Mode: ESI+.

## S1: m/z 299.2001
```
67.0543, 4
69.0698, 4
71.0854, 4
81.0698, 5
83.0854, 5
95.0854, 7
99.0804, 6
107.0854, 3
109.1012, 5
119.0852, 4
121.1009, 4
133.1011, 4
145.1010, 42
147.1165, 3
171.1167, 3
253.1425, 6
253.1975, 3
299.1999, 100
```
Ion formula C20H27O2+; adduct and structure open. Eluted at 5.5 min.
Fragment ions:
67.0543: C5H7+
69.0698: C5H9+
71.0854: C5H11+
81.0698: C6H9+
83.0854: C6H11+
95.0854: C7H11+
99.0804: C6H11O+
107.0854: C8H11+
109.1012: C8H13+
119.0852: C9H11+
121.1009: C9H13+
133.1011: C10H13+
145.1010: C11H13+
147.1165: C11H15+
171.1167: C13H15+
299.1999: C20H27O2+ (precursor)

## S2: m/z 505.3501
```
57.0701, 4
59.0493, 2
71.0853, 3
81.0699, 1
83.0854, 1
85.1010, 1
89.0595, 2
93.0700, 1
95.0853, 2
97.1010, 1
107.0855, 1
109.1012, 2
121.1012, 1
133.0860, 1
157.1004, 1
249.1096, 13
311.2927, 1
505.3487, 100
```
Likely formula C28H50O6 ([M+Na]+, ion C28H50NaO6+). Eluted at 8.7 min.
Fragment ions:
57.0701: C4H9+
59.0493: C3H7O+
71.0853: C5H11+
81.0699: C6H9+
83.0854: C6H11+
85.1010: C6H13+
93.0700: C7H9+
95.0853: C7H11+
97.1010: C7H13+
107.0855: C8H11+
109.1012: C8H13+
121.1012: C9H13+
157.1004: C12H13+
249.1096: C12H18NaO4+
505.3487: C28H50NaO6+ (precursor)

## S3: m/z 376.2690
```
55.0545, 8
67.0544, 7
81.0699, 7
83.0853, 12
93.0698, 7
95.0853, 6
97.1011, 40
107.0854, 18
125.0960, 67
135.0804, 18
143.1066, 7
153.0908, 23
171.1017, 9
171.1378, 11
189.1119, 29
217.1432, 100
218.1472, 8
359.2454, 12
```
Likely formula C19H34O6 ([M+NH4]+, ion C19H38NO6+). Eluted at 6.4 min.
Candidates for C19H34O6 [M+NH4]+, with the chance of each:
CCOC(=O)CCCCCCCC(=O)OCCCCCCCC(=O)O (in silico) (17%)
CCOC(=O)CCCCCCCOC(=O)CCCCCCCC(=O)O (in silico) (3%)
something else (80%)
Fragment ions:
55.0545: C4H7+
67.0544: C5H7+
81.0699: C6H9+
83.0853: C6H11+
93.0698: C7H9+
95.0853: C7H11+
97.1011: C7H13+
107.0854: C8H11+
125.0960: C8H13O+
135.0804: C9H11O+
143.1066: C8H15O2+
153.0908: C9H13O2+
171.1017: C9H15O3+
171.1378: C10H19O2+
189.1119: C9H17O4+
217.1432: C11H21O4+

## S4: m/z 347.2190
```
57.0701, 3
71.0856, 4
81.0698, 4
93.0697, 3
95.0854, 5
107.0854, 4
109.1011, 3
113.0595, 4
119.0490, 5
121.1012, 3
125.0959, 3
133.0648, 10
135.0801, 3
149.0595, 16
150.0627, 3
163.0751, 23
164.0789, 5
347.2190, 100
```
Likely formula C19H32O4 ([M+Na]+, ion C19H32NaO4+). Eluted at 6.3 min.
Fragment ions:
57.0701: C4H9+
71.0856: C5H11+
81.0698: C6H9+
93.0697: C7H9+
95.0854: C7H11+
107.0854: C8H11+
109.1011: C8H13+
113.0595: C6H9O2+
119.0490: C8H7O+
121.1012: C9H13+
125.0959: C8H13O+
133.0648: C9H9O+
135.0801: C9H11O+
149.0595: C9H9O2+
163.0751: C10H11O2+
347.2190: C19H32NaO4+ (precursor)

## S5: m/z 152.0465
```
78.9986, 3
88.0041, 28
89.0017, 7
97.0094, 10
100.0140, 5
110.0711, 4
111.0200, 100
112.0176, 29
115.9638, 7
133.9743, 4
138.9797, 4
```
Unknown. Eluted at 9.8 min.

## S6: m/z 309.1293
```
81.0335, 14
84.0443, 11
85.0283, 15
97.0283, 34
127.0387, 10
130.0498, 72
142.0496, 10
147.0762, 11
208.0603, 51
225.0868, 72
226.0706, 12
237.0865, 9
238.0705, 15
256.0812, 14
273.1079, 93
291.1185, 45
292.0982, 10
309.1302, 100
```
Likely formula C11H20N2O8 ([M+H]+, ion C11H21N2O8+). Eluted at 0.4 min.
Candidates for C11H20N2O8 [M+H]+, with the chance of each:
NC(=O)CCC(NCC(=O)C(O)C(O)C(O)CO)C(=O)O (45%)
NC(=O)CCC(NC(C=O)C(O)C(O)C(O)CO)C(=O)O (in silico) (3%)
something else (52%)
Fragment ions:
81.0335: C5H5O+
84.0443: C4H6NO+
85.0283: C4H5O2+
97.0283: C5H5O2+
127.0387: C6H7O3+
130.0498: C5H8NO3+
142.0496: C6H8NO3+
147.0762: C5H11N2O3+
208.0603: C10H10NO4+
225.0868: C10H13N2O4+
226.0706: C10H12NO5+
237.0865: C11H13N2O4+
238.0705: C11H12NO5+
256.0812: C11H14NO6+
273.1079: C11H17N2O6+
291.1185: C11H19N2O7+
309.1302: C11H21N2O8+ (precursor)

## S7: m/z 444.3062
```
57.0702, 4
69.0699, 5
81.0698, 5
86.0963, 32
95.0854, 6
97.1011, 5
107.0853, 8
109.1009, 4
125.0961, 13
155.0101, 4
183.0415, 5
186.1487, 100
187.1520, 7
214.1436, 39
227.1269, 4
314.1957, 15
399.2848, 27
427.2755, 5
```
Likely formula C22H38N2O6 ([M+NH4]+, ion C22H42N3O6+). Eluted at 6.6 min.
Candidates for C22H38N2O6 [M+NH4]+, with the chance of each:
Angolide, CCC(C)C1N=C(O)C(C(C)C)OC(=O)C(C(C)CC)N=C(O)C(C(C)C)OC1=O (34%)
CC(C)C1OC(=O)C(C(C)C)N(C)C(=O)C(C(C)C)OC(=O)C(C(C)C)N(C)C1=O (12%)
something else (54%)
Fragment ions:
69.0699: C5H9+
81.0698: C6H9+
86.0963: C5H12N+
95.0854: C7H11+
97.1011: C7H13+
107.0853: C8H11+
109.1009: C8H13+
125.0961: C8H13O+
186.1487: C10H20NO2+
214.1436: C11H20NO3+
227.1269: C12H19O4+
314.1957: C16H28NO5+
399.2848: C21H39N2O5+

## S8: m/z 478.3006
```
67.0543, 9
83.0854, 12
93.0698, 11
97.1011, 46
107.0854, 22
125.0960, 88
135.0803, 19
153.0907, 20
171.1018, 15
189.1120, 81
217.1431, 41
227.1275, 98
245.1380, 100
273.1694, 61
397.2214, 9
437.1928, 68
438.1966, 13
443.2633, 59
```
Likely formula C23H40O9 ([M+NH4]+, ion C23H44NO9+). Eluted at 5.7 min.
Candidates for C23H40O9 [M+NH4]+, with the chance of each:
CCOC(=O)CCCCCCCC(=O)OCC(O)COC(=O)CCCCCCCC(=O)O (in silico) (8%)
CCOC(=O)CCCCCCCC(=O)OCC(CO)OC(=O)CCCCCCCC(=O)O (in silico) (6%)
CCOC(=O)CCCCCCCC(=O)OC(CO)COC(=O)CCCCCCCC(=O)O (in silico) (3%)
something else (83%)
Fragment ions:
67.0543: C5H7+
83.0854: C6H11+
93.0698: C7H9+
97.1011: C7H13+
107.0854: C8H11+
125.0960: C8H13O+
135.0803: C9H11O+
153.0907: C9H13O2+
171.1018: C9H15O3+
189.1120: C9H17O4+
217.1431: C11H21O4+
227.1275: C12H19O4+
245.1380: C12H21O5+
273.1694: C14H25O5+
397.2214: C21H33O7+
443.2633: C23H39O8+

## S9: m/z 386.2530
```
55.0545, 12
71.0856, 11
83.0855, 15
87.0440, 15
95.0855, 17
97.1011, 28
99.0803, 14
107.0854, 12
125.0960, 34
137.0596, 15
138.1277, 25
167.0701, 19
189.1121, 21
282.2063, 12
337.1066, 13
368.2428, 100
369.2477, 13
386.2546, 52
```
Likely formula C20H35NO6 ([M+H]+, ion C20H36NO6+). Eluted at 4.7 min.
Fragment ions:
55.0545: C4H7+
71.0856: C5H11+
83.0855: C6H11+
87.0440: C4H7O2+
95.0855: C7H11+
97.1011: C7H13+
99.0803: C6H11O+
107.0854: C8H11+
125.0960: C8H13O+
137.0596: C8H9O2+
138.1277: C9H16N+
167.0701: C9H11O3+
189.1121: C9H17O4+
282.2063: C16H28NO3+
368.2428: C20H34NO5+
386.2546: C20H36NO6+ (precursor)

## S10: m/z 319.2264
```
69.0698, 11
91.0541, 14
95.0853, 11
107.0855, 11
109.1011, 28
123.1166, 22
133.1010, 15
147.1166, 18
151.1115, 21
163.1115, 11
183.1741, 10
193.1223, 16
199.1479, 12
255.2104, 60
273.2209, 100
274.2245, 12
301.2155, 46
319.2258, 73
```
Level 3: related to the [M+H-H2O]+ ion of 7-hydroxy-1,4a-dimethyl-9-oxo-7-propan-2-yl-2,3,4,4b,5,6,10,10a-octahydrophenanthrene-1-carboxylic acid, CC(C)C1(O)C=C2C(=O)CC3C(C)(C(=O)O)CCCC3(C)C2CC1, with +H2 (+2.0157 Da). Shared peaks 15, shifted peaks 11. That gives C20H31O3+. Treat the relationship as a lead only. Eluted at 5.3 min.
Fragment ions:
95.0853: C7H11+
107.0855: C8H11+
109.1011: C8H13+
123.1166: C9H15+
133.1010: C10H13+
147.1166: C11H15+
151.1115: C10H15O+
163.1115: C11H15O+
199.1479: C15H19+
255.2104: C19H27+
273.2209: C19H29O+
301.2155: C20H29O2+
319.2258: C20H31O3+ (precursor)

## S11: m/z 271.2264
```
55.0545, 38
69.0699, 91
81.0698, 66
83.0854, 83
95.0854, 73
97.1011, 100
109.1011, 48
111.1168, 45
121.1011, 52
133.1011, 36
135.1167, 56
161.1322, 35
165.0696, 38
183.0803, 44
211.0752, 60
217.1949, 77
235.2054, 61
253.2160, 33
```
Level 3: related to the [M+H]+ ion of 16-hydroxypalmitic acid, O=C(O)CCCCCCCCCCCCCCCO, with -H2 (-2.0157 Da). 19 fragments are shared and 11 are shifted. Likely C16H30O3, observed as [M+H]+. The link is tentative. Eluted at 4.8 min.
Fragment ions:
55.0545: C4H7+
69.0699: C5H9+
81.0698: C6H9+
83.0854: C6H11+
95.0854: C7H11+
97.1011: C7H13+
109.1011: C8H13+
111.1168: C8H15+
121.1011: C9H13+
133.1011: C10H13+
135.1167: C10H15+
217.1949: C16H25+
235.2054: C16H27O+
253.2160: C16H29O2+

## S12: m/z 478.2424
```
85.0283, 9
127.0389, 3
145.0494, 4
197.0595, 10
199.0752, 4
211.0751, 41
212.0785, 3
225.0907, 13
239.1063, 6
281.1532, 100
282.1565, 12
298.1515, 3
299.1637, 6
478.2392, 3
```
Likely formula C25H32O8 ([M+NH4]+, ion C25H36NO8+). Eluted at 4.2 min.
Fragment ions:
85.0283: C4H5O2+
145.0494: C6H9O4+
197.0595: C13H9O2+
199.0752: C13H11O2+
211.0751: C14H11O2+
225.0907: C15H13O2+
239.1063: C16H15O2+
281.1532: C19H21O2+
299.1637: C19H23O3+
478.2392: C25H36NO8+ (precursor)

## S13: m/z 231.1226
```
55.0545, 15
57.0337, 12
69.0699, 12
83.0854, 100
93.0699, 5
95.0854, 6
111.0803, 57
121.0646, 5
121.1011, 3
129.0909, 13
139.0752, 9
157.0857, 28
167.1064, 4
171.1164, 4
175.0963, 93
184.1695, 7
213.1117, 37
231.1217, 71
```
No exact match. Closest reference: Suberyl glycine, O=C(O)CCCCCCC(=O)NCC(=O)O ([M+H]+ 232.1179), shifted by -0.9952 (+CH -N). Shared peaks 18, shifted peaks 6. Ion C11H19O5+, neutral C11H18O5. The link is tentative. Eluted at 2.8 min.
Fragment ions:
55.0545: C4H7+
69.0699: C5H9+
83.0854: C6H11+
93.0699: C7H9+
95.0854: C7H11+
111.0803: C7H11O+
121.0646: C8H9O+
129.0909: C7H13O2+
139.0752: C8H11O2+
157.0857: C8H13O3+
167.1064: C10H15O2+
175.0963: C8H15O4+
213.1117: C11H17O4+
231.1217: C11H19O5+ (precursor)

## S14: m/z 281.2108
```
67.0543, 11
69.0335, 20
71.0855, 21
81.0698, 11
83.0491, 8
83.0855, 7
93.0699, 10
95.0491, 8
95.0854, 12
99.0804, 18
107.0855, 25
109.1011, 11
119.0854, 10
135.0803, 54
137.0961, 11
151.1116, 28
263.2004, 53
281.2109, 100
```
Ion formula C17H29O3+; adduct and structure open. Eluted at 5.8 min.
Fragment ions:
67.0543: C5H7+
69.0335: C4H5O+
71.0855: C5H11+
81.0698: C6H9+
83.0491: C5H7O+
83.0855: C6H11+
93.0699: C7H9+
95.0491: C6H7O+
95.0854: C7H11+
99.0804: C6H11O+
107.0855: C8H11+
109.1011: C8H13+
119.0854: C9H11+
135.0803: C9H11O+
137.0961: C9H13O+
151.1116: C10H15O+
263.2004: C17H27O2+
281.2109: C17H29O3+ (precursor)

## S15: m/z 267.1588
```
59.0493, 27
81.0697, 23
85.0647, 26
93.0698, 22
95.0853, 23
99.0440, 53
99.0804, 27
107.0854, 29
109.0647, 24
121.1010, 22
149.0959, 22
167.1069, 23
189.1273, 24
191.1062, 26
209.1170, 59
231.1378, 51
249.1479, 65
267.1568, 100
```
No confident match or formula. Eluted at 4.9 min.

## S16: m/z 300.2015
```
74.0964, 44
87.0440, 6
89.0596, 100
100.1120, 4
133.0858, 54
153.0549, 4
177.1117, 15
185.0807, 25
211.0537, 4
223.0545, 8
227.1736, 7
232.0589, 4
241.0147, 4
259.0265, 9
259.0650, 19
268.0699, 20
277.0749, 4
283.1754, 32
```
Ion formula C12H30NO7+; adduct and structure open. Eluted at 1.1 min.
Fragment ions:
87.0440: C4H7O2+
89.0596: C4H9O2+
133.0858: C6H13O3+
153.0549: C8H9O3+
283.1754: C12H27O7+

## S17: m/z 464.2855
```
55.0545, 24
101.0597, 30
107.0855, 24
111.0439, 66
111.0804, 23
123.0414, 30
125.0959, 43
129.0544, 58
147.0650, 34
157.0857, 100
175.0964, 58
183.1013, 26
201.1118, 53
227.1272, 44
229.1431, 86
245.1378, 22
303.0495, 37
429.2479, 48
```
Likely formula C22H38O9 ([M+NH4]+, ion C22H42NO9+). Eluted at 5.5 min.
Fragment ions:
55.0545: C4H7+
101.0597: C5H9O2+
107.0855: C8H11+
111.0439: C6H7O2+
111.0804: C7H11O+
125.0959: C8H13O+
129.0544: C6H9O3+
147.0650: C6H11O4+
157.0857: C8H13O3+
175.0964: C8H15O4+
183.1013: C10H15O3+
201.1118: C10H17O4+
227.1272: C12H19O4+
229.1431: C12H21O4+
245.1378: C12H21O5+
429.2479: C22H37O8+

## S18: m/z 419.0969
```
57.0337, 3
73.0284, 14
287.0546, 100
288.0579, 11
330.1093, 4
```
Kaempferol-3-O-arabinoside, C20H18O10, [M+H]+, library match (level 2). SMILES O=c1c(OC2OCC(O)C(O)C2O)c(-c2ccc(O)cc2)oc2cc(O)cc(O)c12 A positional isomer or stereoisomer could give the same spectrum. Eluted at 3.6 min.
Fragment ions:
57.0337: C3H5O+
73.0284: C3H5O2+
287.0546: C15H11O6+

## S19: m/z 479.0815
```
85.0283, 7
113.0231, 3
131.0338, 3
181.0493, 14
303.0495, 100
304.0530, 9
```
Quercetin-3-O-glucuronide, C21H18O13, [M+H]+, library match (level 2). SMILES O=C(O)C1OC(Oc2c(-c3ccc(O)c(O)c3)oc3cc(O)cc(O)c3c2=O)C(O)C(O)C1O A positional isomer or stereoisomer could give the same spectrum. Eluted at 3.3 min.
Fragment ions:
85.0283: C4H5O2+
113.0231: C5H5O3+
131.0338: C5H7O4+
303.0495: C15H11O7+

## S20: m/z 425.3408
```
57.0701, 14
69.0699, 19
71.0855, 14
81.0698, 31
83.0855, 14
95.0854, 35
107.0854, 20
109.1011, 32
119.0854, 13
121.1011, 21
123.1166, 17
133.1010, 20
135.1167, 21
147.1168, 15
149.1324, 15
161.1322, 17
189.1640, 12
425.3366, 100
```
Not annotated. Eluted at 8.7 min.

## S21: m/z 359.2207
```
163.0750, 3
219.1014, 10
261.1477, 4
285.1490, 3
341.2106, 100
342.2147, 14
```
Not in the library, but it fragments like Cannabigerolic acid (CCCCCc1cc(O)c(CC=C(C)CCC=C(C)C)c(O)c1C(=O)O) offset by -2.0157 = -H2. (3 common, 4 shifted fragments) Formula C22H30O4, [M+H]+. Reads as two fewer hydrogens (one more ring or double bond). The scaffold is a hypothesis. Eluted at 8.2 min.
Fragment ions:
219.1014: C13H15O3+
261.1477: C16H21O3+
285.1490: C18H21O3+
341.2106: C22H29O3+

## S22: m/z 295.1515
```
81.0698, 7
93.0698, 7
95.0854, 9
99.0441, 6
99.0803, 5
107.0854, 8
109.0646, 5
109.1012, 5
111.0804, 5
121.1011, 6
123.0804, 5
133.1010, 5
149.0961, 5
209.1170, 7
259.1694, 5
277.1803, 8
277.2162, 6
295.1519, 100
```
Ion formula C14H24NaO5+; adduct and structure open. Another ion of the same compound would help confirm this. Eluted at 4.8 min.
Fragment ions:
81.0698: C6H9+
93.0698: C7H9+
95.0854: C7H11+
99.0441: C5H7O2+
99.0803: C6H11O+
107.0854: C8H11+
109.0646: C7H9O+
109.1012: C8H13+
111.0804: C7H11O+
121.1011: C9H13+
123.0804: C8H11O+
133.1010: C10H13+
149.0961: C10H13O+
209.1170: C12H17O3+
295.1519: C14H24NaO5+ (precursor)

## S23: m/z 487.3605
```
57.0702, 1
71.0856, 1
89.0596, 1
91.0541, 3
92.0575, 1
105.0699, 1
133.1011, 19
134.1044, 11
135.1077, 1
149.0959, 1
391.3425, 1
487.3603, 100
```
Likely formula C25H52O7 ([M+Na]+, ion C25H52NaO7+). Another ion of the same compound would help confirm this. Eluted at 7.6 min.
Fragment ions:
91.0541: C7H7+
105.0699: C8H9+
133.1011: C10H13+
391.3425: C22H47O5+
487.3603: C25H52NaO7+ (precursor)

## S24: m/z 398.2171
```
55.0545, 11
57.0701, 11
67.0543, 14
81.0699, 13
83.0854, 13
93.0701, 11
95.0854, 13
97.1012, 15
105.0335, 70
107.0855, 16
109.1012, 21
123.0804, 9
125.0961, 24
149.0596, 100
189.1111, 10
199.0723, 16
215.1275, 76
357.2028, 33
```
Likely formula C20H28O7 ([M+NH4]+, ion C20H32NO7+). Eluted at 5.6 min.
Candidates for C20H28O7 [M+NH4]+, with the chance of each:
O=C(O)CCCCCCCC(=O)OCCOCCOC(=O)c1ccccc1 (in silico) (20%)
something else (80%)
Fragment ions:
55.0545: C4H7+
57.0701: C4H9+
67.0543: C5H7+
81.0699: C6H9+
83.0854: C6H11+
93.0701: C7H9+
95.0854: C7H11+
97.1012: C7H13+
105.0335: C7H5O+
107.0855: C8H11+
109.1012: C8H13+
123.0804: C8H11O+
125.0961: C8H13O+
149.0596: C9H9O2+
189.1111: C9H17O4+
215.1275: C11H19O4+

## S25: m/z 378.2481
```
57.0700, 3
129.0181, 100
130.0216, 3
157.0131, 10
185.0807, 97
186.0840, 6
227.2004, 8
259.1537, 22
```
Level 2: Tributyl citrate | C18H32O7 | [M+NH4]+ | CCCCOC(=O)CC(O)(CC(=O)OCCCC)C(=O)OCCCC. Eluted at 7.0 min.
Fragment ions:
57.0700: C4H9+ (*CCCC)
129.0181: C5H5O4+
157.0131: C6H5O5+
185.0807: C9H13O4+
259.1537: C13H23O5+

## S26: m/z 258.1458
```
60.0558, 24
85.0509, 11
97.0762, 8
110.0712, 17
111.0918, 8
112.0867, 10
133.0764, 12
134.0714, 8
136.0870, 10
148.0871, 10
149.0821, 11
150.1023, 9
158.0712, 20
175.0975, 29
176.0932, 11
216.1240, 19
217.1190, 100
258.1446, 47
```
Ion formula C12H16N7+; adduct and structure open. Another ion of the same compound would help confirm this. Eluted at 10.5 min.
Fragment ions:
97.0762: C5H9N2+
110.0712: C5H8N3+
111.0918: C6H11N2+
112.0867: C5H10N3+
133.0764: C8H9N2+
134.0714: C7H8N3+
136.0870: C7H10N3+
148.0871: C8H10N3+
149.0821: C7H9N4+
150.1023: C8H12N3+
158.0712: C9H8N3+
175.0975: C9H11N4+
176.0932: C8H10N5+
216.1240: C11H14N5+
217.1190: C10H13N6+
258.1446: C12H16N7+ (precursor)

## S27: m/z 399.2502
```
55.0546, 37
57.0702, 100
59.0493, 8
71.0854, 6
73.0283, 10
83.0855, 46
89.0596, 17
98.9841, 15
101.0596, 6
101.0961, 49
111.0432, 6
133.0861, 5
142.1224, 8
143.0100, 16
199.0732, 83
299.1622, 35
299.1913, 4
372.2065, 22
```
Ion formula C18H40O7P+; adduct and structure open. Eluted at 10.6 min.
Fragment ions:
55.0546: C4H7+
57.0702: C4H9+
59.0493: C3H7O+
71.0854: C5H11+
73.0283: C3H5O2+
83.0855: C6H11+
89.0596: C4H9O2+
98.9841: H4O4P+
101.0596: C5H9O2+
101.0961: C6H13O+
111.0432: C6H7O2+
133.0861: C6H13O3+
143.0100: C2H8O5P+
199.0732: C6H16O5P+
299.1622: C12H28O6P+

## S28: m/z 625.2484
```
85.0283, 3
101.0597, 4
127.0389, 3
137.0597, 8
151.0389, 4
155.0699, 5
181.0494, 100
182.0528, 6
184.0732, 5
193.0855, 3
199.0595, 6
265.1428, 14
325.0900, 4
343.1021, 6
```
Likely formula C30H40O14 ([M+H]+, ion C30H41O14+). Eluted at 3.8 min.
Candidates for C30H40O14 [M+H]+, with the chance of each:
COc1cc(C(=O)OCC2OC(OC3CC4(C)COC(C)(C3)C4(O)C=CC(C)=CC(=O)O)C(O)C(O)C2O)cc(OC)c1O (22%)
something else (78%)
Fragment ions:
137.0597: C8H9O2+
155.0699: C8H11O3+
181.0494: C9H9O4+
199.0595: C9H11O5+
265.1428: C15H21O4+
343.1021: C15H19O9+

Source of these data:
Source given for the study: built environment
Acquired on: Q Exactive
Run details: material: cloth surface swab; setting: office building; surface location: floor_by_exit; method: C18 positive ESI Q Exactive Plus; extract: 50% ethanol
Title: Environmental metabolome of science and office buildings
